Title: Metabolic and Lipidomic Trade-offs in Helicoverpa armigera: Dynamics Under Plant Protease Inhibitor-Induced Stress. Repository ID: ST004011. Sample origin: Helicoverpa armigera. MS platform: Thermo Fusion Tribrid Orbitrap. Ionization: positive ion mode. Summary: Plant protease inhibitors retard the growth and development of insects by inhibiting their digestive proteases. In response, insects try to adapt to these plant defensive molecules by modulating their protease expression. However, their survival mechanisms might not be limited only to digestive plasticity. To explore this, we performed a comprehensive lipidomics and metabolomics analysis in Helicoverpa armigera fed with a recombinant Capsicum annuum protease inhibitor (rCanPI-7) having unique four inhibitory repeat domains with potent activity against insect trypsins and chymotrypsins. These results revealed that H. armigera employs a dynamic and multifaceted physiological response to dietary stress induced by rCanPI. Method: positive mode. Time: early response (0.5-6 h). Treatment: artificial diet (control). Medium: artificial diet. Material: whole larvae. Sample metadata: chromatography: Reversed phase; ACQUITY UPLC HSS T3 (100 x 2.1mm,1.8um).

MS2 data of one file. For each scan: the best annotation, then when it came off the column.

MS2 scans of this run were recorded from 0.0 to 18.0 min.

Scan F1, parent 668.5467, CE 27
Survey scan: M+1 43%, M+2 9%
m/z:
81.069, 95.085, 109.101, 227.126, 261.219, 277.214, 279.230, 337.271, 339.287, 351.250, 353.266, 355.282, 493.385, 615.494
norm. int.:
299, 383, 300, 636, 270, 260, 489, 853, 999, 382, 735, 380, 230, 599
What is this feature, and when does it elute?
The ion is C39H74NO7+. Estimated probability 0.98. Eluted at 540 s.

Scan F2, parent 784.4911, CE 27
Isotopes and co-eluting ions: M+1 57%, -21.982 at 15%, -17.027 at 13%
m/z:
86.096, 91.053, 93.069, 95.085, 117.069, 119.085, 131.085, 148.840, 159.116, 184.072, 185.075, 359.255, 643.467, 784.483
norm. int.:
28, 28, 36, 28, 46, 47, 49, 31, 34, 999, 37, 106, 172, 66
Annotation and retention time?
The ion is C45H71NO8P+. Likely class: Glycerophospholipids. Estimated probability 0.99. Eluted at 536 s.

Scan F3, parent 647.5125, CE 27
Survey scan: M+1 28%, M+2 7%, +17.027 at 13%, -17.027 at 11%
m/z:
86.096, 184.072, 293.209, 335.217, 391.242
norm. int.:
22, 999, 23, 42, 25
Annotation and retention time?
[M+H]+ of SM 30:1;O2, C35H71N2O6P (rule-based lipid annotation). Only the total of carbons and double bonds is known. Eluted at 524 s.

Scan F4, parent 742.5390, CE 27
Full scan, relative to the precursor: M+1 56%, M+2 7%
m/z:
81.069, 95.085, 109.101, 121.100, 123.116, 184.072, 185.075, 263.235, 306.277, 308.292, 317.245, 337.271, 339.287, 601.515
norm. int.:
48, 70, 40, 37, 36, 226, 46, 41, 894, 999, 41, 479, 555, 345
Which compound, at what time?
The ion is C41H77NO8P+. Likely class: Glycerophospholipids. Estimated probability 0.97. Eluted at 574 s.

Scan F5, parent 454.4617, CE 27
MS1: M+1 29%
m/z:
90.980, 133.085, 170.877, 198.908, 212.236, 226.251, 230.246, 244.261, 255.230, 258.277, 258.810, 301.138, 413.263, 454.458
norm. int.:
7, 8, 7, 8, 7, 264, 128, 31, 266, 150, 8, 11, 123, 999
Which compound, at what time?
Tentative composition C29H60NO2+. Estimated probability 0.76. Eluted at 498 s.

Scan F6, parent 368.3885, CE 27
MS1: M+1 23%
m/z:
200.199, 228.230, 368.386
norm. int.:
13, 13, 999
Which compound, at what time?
C24H50NO+; most likely C24H49NO as [M+H]+. No structure assigned. Estimated probability 0.93. Eluted at 567 s.

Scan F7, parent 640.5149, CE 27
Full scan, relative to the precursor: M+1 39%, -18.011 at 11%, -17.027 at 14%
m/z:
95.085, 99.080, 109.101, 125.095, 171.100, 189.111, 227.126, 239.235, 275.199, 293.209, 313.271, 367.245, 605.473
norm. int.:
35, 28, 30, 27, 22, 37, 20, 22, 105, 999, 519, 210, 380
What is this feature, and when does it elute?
The ion is C37H70NO7+. Likely class: Glycerolipids. Estimated probability 0.96. Eluted at 552 s.

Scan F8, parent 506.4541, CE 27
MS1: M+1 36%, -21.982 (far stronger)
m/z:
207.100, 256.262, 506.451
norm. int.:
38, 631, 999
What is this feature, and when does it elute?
The ion is C30H61NNaO3+. This ion alone may not settle the call. Estimated probability 0.90. Eluted at 504 s.

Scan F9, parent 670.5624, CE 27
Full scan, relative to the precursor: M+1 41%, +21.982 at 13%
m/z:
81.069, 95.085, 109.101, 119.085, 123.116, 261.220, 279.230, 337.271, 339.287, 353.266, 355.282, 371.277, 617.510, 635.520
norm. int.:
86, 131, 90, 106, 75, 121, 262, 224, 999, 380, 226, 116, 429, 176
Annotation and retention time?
The ion is C39H76NO7+. Estimated probability 0.96. Eluted at 570 s.

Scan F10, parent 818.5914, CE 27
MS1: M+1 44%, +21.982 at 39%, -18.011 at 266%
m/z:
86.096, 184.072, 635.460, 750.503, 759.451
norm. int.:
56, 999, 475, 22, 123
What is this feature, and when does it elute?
[M+H]+ of PC 36:2;O2, C44H84NO10P. Estimated probability 0.90. Eluted at 507 s.

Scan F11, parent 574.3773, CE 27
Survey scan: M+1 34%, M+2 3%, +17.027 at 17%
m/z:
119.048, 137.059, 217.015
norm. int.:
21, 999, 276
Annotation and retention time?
C30H56NO7S+; most likely C30H52O7S as [M+NH4]+. No structure assigned. Estimated probability 0.97. Eluted at 529 s.
Possible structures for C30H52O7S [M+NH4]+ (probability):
CCCCCCCCCCCCCCCCCCCCCC(=O)OCCc1ccc(O)c(OS(=O)(=O)O)c1 (in silico) (0.12)
CCCCCCCCCCCCCCCCCCCCCC(=O)OCCc1ccc(OS(=O)(=O)O)c(O)c1 (in silico) (0.06)
none of these (0.82)

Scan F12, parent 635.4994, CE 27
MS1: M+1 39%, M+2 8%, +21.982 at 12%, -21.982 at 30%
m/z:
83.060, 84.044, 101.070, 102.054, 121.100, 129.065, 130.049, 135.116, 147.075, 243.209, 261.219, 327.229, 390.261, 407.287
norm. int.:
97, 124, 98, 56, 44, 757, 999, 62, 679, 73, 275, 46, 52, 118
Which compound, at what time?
C37H67N2O6+; most likely C37H66N2O6 as [M+H]+. No structure assigned. Likely class: Carboxylic acids and derivatives. Estimated probability 0.92. Eluted at 520 s.
Possible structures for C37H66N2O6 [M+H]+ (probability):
CCCCCC=CCC=CC(CCCCCCC(=O)NC(CCC(N)=O)C(=O)O)OC(=O)CCCCCCCCCCCCC (in silico) (0.17)
CCC=CCC=CC(CCCCCCCCCC(=O)NC(CCC(N)=O)C(=O)O)OC(=O)CCCCCCCCCCCCC (in silico) (0.05)
none of these (0.78)

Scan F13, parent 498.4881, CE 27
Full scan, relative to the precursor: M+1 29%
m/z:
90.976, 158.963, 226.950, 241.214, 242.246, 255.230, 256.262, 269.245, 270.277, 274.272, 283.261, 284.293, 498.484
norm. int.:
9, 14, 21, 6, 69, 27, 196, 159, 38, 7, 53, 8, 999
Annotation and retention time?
Formula only (level 4): ion C31H64NO3+; adduct uncertain. Eluted at 544 s.

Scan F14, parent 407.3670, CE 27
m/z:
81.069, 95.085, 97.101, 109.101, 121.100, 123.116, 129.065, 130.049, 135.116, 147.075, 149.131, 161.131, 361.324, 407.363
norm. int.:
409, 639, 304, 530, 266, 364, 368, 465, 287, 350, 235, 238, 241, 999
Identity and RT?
The ion is C30H47+. Estimated probability 0.97. Eluted at 555 s.

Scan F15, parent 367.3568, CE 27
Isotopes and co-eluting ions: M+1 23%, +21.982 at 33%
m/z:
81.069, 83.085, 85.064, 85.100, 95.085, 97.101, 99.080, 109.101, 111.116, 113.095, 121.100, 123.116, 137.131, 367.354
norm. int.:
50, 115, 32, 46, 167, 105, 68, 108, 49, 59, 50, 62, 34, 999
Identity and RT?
The ion is C24H47O2+. Estimated probability 1.00. Eluted at 500 s.

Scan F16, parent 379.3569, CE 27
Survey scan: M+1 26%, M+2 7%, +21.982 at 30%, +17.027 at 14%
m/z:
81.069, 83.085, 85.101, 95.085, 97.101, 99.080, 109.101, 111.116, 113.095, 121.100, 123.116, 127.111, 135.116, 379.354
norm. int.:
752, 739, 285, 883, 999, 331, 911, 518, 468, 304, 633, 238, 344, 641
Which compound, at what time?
The ion is C25H47O2+. Estimated probability 0.98. Eluted at 493 s.

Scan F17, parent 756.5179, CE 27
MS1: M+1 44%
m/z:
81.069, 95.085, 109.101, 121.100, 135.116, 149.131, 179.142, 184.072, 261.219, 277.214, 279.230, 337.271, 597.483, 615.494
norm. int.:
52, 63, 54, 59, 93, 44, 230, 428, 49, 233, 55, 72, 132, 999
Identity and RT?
The ion is C41H75NO9P+. Likely class: Glycerophospholipids. Estimated probability 0.98. Eluted at 522 s.

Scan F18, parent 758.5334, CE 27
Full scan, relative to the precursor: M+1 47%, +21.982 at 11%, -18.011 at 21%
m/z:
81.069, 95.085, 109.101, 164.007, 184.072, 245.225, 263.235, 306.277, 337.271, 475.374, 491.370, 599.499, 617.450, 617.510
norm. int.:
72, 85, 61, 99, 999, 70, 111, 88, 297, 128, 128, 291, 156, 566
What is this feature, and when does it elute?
The ion is C41H77NO9P+. Likely class: Glycerophospholipids. Estimated probability 0.92. Eluted at 555 s.

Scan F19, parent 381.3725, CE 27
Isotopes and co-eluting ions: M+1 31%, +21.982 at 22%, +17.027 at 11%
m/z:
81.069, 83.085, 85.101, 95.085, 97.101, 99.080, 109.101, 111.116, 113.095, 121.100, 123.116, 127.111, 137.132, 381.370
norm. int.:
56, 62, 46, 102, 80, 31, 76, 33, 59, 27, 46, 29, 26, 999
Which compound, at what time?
The ion is C25H49O2+. Estimated probability 0.93. Eluted at 533 s.

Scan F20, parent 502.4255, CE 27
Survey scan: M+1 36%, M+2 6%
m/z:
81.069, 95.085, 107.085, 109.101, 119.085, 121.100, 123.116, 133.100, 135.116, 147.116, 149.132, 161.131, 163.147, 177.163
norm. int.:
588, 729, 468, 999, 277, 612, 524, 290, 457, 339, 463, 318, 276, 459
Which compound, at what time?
The ion is C32H56NO3+. Estimated probability 1.00. Eluted at 552 s.

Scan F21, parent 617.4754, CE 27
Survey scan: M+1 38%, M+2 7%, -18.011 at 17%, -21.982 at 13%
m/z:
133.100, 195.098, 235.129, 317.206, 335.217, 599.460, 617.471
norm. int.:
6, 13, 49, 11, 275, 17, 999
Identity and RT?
C36H66NaO6+; most likely C36H66O6 as [M+Na]+. No structure assigned. Likely class: Fatty Acyls. Estimated probability 0.90. Eluted at 551 s.

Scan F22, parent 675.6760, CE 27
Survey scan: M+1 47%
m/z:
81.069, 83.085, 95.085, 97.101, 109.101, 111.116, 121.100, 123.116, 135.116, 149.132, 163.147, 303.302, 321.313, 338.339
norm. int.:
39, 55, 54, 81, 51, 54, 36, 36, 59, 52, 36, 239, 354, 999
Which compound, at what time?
The ion is C44H87N2O2+. Estimated probability 0.98. Eluted at 514 s.

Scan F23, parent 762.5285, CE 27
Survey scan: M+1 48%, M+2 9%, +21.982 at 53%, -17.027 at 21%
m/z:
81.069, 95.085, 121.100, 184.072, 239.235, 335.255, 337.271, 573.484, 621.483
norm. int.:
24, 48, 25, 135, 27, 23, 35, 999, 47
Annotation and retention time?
[M+NH4]+ of PG 34:3, C40H73O10P (rule-based lipid annotation). Eluted at 576 s.

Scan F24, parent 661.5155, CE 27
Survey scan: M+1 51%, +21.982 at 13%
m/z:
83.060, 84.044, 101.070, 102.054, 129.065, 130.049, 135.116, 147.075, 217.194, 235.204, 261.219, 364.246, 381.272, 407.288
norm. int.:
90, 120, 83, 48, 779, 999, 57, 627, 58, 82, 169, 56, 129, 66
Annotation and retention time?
C39H69N2O6+; most likely C39H68N2O6 as [M+H]+. No structure assigned. Estimated probability 0.90. Eluted at 529 s.
Possible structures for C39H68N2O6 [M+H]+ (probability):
CCCCCC=CCC=CCCCCCCCC(=O)OC(C=CCCCCCC)CCCCCCC(=O)NC(CCC(N)=O)C(=O)O (in silico) (0.09)
CCCCCC=CCC=CC(CCCCCCC(=O)NC(CCC(N)=O)C(=O)O)OC(=O)CCCCCCCC=CCCCCCC (in silico) (0.06)
none of these (0.85)

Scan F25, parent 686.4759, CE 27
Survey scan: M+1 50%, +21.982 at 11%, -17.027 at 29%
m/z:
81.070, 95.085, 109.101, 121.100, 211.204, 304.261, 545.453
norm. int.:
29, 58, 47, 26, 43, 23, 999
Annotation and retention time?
Lipid: PE 32:3 (C37H68NO8P, [M+H]+). Eluted at 572 s.

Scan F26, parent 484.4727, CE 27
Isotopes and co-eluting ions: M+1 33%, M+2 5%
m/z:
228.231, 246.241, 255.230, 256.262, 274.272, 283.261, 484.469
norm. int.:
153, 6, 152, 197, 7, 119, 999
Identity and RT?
Tentative composition C30H62NO3+. Estimated probability 0.75. Eluted at 510 s.

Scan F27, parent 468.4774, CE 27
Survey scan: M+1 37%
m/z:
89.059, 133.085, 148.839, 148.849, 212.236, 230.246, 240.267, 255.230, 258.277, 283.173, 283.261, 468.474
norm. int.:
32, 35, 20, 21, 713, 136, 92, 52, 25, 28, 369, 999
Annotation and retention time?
Tentative composition C30H62NO2+. Estimated probability 0.81. Eluted at 534 s.

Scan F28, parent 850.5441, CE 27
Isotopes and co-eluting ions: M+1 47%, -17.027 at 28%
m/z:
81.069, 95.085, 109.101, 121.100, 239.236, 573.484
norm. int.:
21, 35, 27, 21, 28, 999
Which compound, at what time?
Level 3: PI 34:3 | C43H77O13P | [M+NH4]+. Only the total of carbons and double bonds is known. Eluted at 559 s.

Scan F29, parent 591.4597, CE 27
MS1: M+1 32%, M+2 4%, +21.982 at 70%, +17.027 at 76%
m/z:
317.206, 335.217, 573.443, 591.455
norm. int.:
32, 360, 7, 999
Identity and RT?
The ion is C34H64NaO6+. Estimated probability 0.97. Eluted at 509 s.

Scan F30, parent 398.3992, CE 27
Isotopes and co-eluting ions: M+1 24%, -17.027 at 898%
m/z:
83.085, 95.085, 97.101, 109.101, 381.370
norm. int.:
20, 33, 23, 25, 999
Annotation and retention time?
The ion is C25H52NO2+. Estimated probability 1.00. Eluted at 537 s.
Possible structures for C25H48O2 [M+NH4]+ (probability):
CCC(=O)CCCCCCCCCCCCCCCCCCCCC(C)=O (in silico) (0.07)
4,6-Pentacosanedione, CCCCCCCCCCCCCCCCCCCC(=O)CC(=O)CCC (0.06)
6,8-Pentacosanedione, CCCCCCCCCCCCCCCCCC(=O)CC(=O)CCCCC (0.05)
none of these (0.82)
